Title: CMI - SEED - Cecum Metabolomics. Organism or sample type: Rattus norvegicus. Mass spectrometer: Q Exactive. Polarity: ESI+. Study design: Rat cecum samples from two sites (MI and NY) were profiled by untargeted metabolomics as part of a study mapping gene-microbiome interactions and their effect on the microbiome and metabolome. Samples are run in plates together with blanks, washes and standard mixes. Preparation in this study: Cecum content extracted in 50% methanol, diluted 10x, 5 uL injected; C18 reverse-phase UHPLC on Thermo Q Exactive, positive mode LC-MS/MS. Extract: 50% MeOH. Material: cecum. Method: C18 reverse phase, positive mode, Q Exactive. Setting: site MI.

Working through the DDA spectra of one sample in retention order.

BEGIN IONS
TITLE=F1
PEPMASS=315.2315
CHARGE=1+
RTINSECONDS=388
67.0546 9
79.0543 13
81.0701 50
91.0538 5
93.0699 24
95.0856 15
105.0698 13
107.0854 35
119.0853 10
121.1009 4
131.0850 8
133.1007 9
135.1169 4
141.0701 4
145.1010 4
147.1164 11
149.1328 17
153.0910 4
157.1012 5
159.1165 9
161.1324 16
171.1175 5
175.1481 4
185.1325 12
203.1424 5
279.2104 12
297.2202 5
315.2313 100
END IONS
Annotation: Composition C21H31O2+; not identified further.
Annotated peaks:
315.2313: precursor
297.2202: C21H29O+
279.2104: C21H27+
203.1424: C14H19O+
185.1325: C14H17+
175.1481: C13H19+
171.1175: C13H15+
161.1324: C12H17+
159.1165: C12H15+
157.1012: C12H13+
153.0910: C9H13O2+
149.1328: C11H17+
147.1164: C11H15+
145.1010: C11H13+
141.0701: C11H9+
135.1169: C10H15+
133.1007: C10H13+
131.0850: C10H11+
121.1009: C9H13+
119.0853: C9H11+
107.0854: C8H11+
105.0698: C8H9+
95.0856: C7H11+
93.0699: C7H9+
91.0538: C7H7+
81.0701: C6H9+
79.0543: C6H7+
67.0546: C5H7+

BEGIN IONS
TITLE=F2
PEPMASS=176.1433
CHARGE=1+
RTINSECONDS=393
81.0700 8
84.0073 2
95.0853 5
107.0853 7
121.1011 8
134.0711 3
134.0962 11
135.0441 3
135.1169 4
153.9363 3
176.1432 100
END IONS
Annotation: Composition C12H18N+; not identified further.
Annotated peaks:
176.1432: precursor
135.1169: C10H15+
134.0962: C9H12N+
121.1011: C9H13+
107.0853: C8H11+
95.0853: C7H11+
81.0700: C6H9+

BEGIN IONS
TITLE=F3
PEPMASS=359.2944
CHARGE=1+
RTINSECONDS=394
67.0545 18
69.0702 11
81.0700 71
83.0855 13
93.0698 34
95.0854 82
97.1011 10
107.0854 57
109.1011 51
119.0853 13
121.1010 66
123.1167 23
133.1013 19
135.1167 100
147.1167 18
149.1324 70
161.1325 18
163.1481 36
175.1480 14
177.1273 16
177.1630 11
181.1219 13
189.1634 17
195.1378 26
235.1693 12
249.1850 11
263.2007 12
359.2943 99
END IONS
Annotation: Lithocholic acid, C24H40O3, [M+H-H2O]+, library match (level 2). SMILES C1CC2CC(O)CCC2(C)C2CCC3(C)C(C(C)CCC(=O)O)CCC3C12. Compound class: Lipids and lipid-like molecules > Steroids and steroid derivatives.
Annotated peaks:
359.2943: precursor
263.2007: C17H27O2+
249.1850: C16H25O2+
235.1693: C15H23O2+
195.1378: C12H19O2+
189.1634: C14H21+
181.1219: C11H17O2+
177.1630: C13H21+
177.1273: C12H17O+
175.1480: C13H19+
163.1481: C12H19+
161.1325: C12H17+
149.1324: C11H17+
147.1167: C11H15+
135.1167: C10H15+
133.1013: C10H13+
123.1167: C9H15+
121.1010: C9H13+
119.0853: C9H11+
109.1011: C8H13+
107.0854: C8H11+
97.1011: C7H13+
95.0854: C7H11+
93.0698: C7H9+
83.0855: C6H11+
81.0700: C6H9+
69.0702: C5H9+
67.0545: C5H7+

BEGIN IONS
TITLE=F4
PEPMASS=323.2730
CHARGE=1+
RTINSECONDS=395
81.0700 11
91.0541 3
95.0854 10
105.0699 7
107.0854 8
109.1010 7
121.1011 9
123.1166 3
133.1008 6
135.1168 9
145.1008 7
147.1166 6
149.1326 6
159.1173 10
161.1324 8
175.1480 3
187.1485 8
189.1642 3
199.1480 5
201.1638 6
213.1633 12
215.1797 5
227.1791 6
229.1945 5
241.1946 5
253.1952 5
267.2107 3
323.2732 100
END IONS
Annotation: Composition C24H35+; not identified further.
Annotated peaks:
323.2732: precursor
267.2107: C20H27+
253.1952: C19H25+
241.1946: C18H25+
229.1945: C17H25+
227.1791: C17H23+
215.1797: C16H23+
213.1633: C16H21+
201.1638: C15H21+
199.1480: C15H19+
189.1642: C14H21+
187.1485: C14H19+
175.1480: C13H19+
161.1324: C12H17+
159.1173: C12H15+
149.1326: C11H17+
147.1166: C11H15+
145.1008: C11H13+
135.1168: C10H15+
133.1008: C10H13+
123.1166: C9H15+
121.1011: C9H13+
109.1010: C8H13+
107.0854: C8H11+
105.0699: C8H9+
95.0854: C7H11+
91.0541: C7H7+
81.0700: C6H9+

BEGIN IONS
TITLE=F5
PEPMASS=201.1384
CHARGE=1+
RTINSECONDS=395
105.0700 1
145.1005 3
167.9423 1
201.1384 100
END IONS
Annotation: C13H17N2+; most likely C13H16N2 as [M+H]+. No structure assigned.
Annotated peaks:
201.1384: precursor
145.1005: C11H13+
105.0700: C8H9+
Candidates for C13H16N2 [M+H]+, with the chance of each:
2-(2,3-dihydro-1H-inden-5-yl)ethyl-methylcyanamide, CN(C#N)CCc1ccc2c(c1)CCC2 11%
N#CCNCc1ccc2c(c1)CCCC2 4%
2-(1-propan-2-yl-1,3-dihydroisoindol-2-yl)acetonitrile, CC(C)C1c2ccccc2CN1CC#N 3%
none of these 82%

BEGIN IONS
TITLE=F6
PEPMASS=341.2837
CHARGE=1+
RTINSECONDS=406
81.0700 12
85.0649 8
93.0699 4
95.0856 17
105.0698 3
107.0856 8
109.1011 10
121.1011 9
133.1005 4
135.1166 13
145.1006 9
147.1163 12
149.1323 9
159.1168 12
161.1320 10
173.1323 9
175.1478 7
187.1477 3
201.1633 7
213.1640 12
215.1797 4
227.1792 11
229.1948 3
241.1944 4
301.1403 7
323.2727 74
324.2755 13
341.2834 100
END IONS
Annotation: Composition C24H37O+; not identified further. Class: Steroids and steroid derivatives.
Annotated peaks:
341.2834: precursor
323.2727: C24H35+
241.1944: C18H25+
229.1948: C17H25+
227.1792: C17H23+
215.1797: C16H23+
213.1640: C16H21+
201.1633: C15H21+
187.1477: C14H19+
175.1478: C13H19+
173.1323: C13H17+
161.1320: C12H17+
159.1168: C12H15+
149.1323: C11H17+
147.1163: C11H15+
145.1006: C11H13+
135.1166: C10H15+
133.1005: C10H13+
121.1011: C9H13+
109.1011: C8H13+
107.0856: C8H11+
105.0698: C8H9+
95.0856: C7H11+
93.0699: C7H9+
85.0649: C5H9O+
81.0700: C6H9+
Candidates, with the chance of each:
CC(CCC=O)C1CCC2C3CCC4CC(O)CCC4(C)C3=CCC12C as [M+H-H2O]+ 4%
CC(=O)CCCC1CCC2C3CC=C4CC(O)CCC4(C)C3CCC12C as [M+H-H2O]+ 3%
Lithocholic acid, CC(CCC(=O)O)C1CCC2C3CCC4CC(O)CCC4(C)C3CCC12C as [M+H-2H2O]+ 3%
none of these 90%

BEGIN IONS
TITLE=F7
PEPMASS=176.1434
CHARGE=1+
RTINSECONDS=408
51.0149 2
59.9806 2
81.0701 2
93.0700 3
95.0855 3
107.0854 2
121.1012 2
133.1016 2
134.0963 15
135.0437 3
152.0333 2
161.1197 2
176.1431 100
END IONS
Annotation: Composition C12H18N+; not identified further.
Annotated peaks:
176.1431: precursor
161.1197: C11H15N+•
134.0963: C9H12N+
133.1016: C10H13+
121.1012: C9H13+
107.0854: C8H11+
95.0855: C7H11+
93.0700: C7H9+
81.0701: C6H9+

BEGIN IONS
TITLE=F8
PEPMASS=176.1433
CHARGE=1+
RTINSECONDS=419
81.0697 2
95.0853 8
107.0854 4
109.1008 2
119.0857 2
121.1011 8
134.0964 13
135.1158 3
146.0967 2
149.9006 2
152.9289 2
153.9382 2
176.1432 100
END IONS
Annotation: Composition C12H18N+; not identified further.
Annotated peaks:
176.1432: precursor
146.0967: C10H12N+
135.1158: C10H15+
134.0964: C9H12N+
121.1011: C9H13+
119.0857: C9H11+
109.1008: C8H13+
107.0854: C8H11+
95.0853: C7H11+
81.0697: C6H9+
